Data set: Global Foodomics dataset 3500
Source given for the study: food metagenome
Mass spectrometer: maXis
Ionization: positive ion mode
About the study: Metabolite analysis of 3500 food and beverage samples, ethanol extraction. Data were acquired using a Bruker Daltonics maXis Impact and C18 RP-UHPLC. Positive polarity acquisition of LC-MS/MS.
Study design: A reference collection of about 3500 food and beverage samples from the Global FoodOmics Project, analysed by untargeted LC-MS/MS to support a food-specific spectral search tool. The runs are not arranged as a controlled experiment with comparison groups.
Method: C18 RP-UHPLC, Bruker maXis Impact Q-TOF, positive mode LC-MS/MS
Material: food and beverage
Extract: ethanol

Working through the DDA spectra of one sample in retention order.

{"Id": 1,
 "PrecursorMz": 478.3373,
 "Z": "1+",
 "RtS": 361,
 "peakList": [[478.337,0.24,"precursor"],[461.331,0.39],[460.328,1.00,"C24H46NO7+ loss of H2O"],[443.319,0.20],[442.319,0.66,"C24H44NO6+ loss of 2 H2O"],[424.308,0.30,"C24H42NO5+ loss of 3 H2O"],[340.282,0.28],[322.273,0.13],[316.288,0.11],[304.261,0.10],[298.274,0.15,"C18H36NO2+ loss of C6H12O6"],[207.107,0.10],[206.102,0.88],[204.087,0.34,"C8H14NO5+"],[188.092,0.14,"C8H14NO4+"],[186.076,0.19,"C8H12NO4+"],[144.067,0.14,"C6H10NO3+"],[138.055,0.14,"C7H8NO2+"]]}
Annotation: C24H48NO8+; most likely C24H47NO8 as [M+H]+. No structure assigned.

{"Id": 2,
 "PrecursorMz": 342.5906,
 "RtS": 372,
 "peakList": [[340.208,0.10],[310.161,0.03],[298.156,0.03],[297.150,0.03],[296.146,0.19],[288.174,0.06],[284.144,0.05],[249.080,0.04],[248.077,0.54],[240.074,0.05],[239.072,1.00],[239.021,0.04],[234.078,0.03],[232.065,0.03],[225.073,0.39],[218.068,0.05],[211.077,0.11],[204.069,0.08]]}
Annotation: No annotation.

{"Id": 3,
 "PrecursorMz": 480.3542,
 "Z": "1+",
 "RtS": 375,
 "peakList": [[480.354,0.26,"precursor"],[463.348,0.23],[462.344,0.79,"C24H48NO7+ loss of H2O"],[445.335,0.18],[444.334,0.40,"C24H46NO6+ loss of 2 H2O"],[426.322,0.23,"C24H44NO5+ loss of 3 H2O"],[384.313,0.10],[342.301,0.23,"C20H40NO3+ loss of C4H10O5"],[324.290,0.26],[306.281,0.12],[300.291,0.13,"C18H38NO2+ loss of C6H12O6"],[282.278,0.19],[207.104,0.10],[206.102,1.00,"C8H16NO5+"],[204.088,0.25,"C8H14NO5+"],[188.090,0.15],[186.075,0.14],[126.056,0.09,"C6H8NO2+"]]}
Annotation: C24H50NO8+; most likely C24H49NO8 as [M+H]+. No structure assigned.

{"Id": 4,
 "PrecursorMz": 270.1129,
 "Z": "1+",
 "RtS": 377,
 "peakList": [[242.117,0.07],[211.095,0.04],[210.092,0.24,"C14H12NO+ loss of C2H4O2"],[183.099,0.10],[182.097,1.00,"C13H12N+ loss of C3H4O3"],[181.086,0.11,"C10H13O3+ loss of C6H3N"],[180.080,0.19],[168.079,0.03],[167.074,0.15,"C12H9N+•"],[166.074,0.04],[165.070,0.34,"C13H9+ loss of C3H7NO3"],[155.087,0.03],[115.055,0.07,"C9H7+ loss of C7H9NO3"]]}
Annotation: C16H16NO3+; most likely C16H15NO3 as [M+H]+. No structure assigned.

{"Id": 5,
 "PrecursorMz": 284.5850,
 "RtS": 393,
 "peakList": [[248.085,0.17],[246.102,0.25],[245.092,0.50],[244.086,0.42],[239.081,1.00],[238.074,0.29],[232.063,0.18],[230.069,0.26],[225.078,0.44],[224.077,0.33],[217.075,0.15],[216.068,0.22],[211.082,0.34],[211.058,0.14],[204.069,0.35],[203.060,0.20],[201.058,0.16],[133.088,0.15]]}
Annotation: No annotation.

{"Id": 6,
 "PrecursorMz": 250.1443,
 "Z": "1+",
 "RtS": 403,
 "peakList": [[185.072,0.13],[176.108,0.18,"C11H14NO+ loss of C3H6O2"],[166.049,0.11],[158.098,0.09],[149.113,0.11],[148.113,1.00,"C10H14N+ loss of C4H6O3"],[138.056,0.38,"C7H8NO2+ loss of C7H12O"],[134.061,0.15,"C8H8NO+ loss of C6H12O2"],[133.086,0.32],[132.080,0.11],[131.086,0.14,"C10H11+ loss of C4H9NO3"],[121.051,0.10],[118.067,0.10],[113.061,0.19,"C6H9O2+ loss of C8H11NO"],[110.061,0.33],[108.046,0.10,"C6H6NO+ loss of C8H14O2"],[106.066,0.09,"C7H8N+ loss of C7H12O3"],[95.050,0.14,"C6H7O+ loss of C8H13NO2"]]}
Annotation: The ion is C14H20NO3+.

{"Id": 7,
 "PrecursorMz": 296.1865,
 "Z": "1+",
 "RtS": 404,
 "peakList": [[222.148,0.05],[194.119,0.07,"C11H16NO2+ loss of C5H10O2"],[177.109,0.05],[176.107,0.47,"C11H14NO+ loss of C5H12O3"],[166.088,0.08],[166.050,0.04,"C8H8NO3+ loss of C8H18O"],[149.117,0.06],[148.113,1.00,"C10H14N+ loss of C6H12O4"],[141.092,0.04,"C8H13O2+ loss of C8H13NO2"],[138.056,0.06,"C7H8NO2+ loss of C9H18O2"],[134.060,0.06,"C8H8NO+ loss of C8H18O3"],[133.091,0.08],[132.080,0.04],[131.084,0.05],[120.084,0.04],[113.060,0.08,"C6H9O2+ loss of C10H17NO2"],[110.061,0.12,"C6H8NO+ loss of C10H18O3"],[106.067,0.06]]}
Annotation: The ion is C16H26NO4+.

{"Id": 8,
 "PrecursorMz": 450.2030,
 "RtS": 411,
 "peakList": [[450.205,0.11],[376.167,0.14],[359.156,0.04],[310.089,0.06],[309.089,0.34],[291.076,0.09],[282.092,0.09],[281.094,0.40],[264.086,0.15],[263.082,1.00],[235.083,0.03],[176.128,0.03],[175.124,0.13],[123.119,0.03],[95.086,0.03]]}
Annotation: No annotation.

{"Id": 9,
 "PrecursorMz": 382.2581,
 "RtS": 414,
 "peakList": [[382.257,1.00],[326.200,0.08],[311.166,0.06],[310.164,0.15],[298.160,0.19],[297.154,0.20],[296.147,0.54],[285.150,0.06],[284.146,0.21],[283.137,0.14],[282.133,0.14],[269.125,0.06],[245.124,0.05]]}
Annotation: Unknown.

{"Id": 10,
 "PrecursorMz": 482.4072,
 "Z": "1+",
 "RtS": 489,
 "peakList": [[319.191,0.07],[283.174,0.50],[239.151,0.11,"C10H23O6+"],[195.125,0.11,"C11H17NO2+•"],[177.112,0.33],[133.087,1.00],[89.061,0.56]]}
Annotation: C25H56NO7+; most likely C25H52O7 as [M+NH4]+. No structure assigned. Class: Organooxygen compounds.
Chance of each structure for C25H52O7 [M+NH4]+: CCCCCCCCCCCCCOCCOCCOCCOCCOCCOCCO (28%) | CCCCCCCCCCCC(C)OCCOCCOCCOCCOCCOCCO (in silico) (6%) | other (66%)
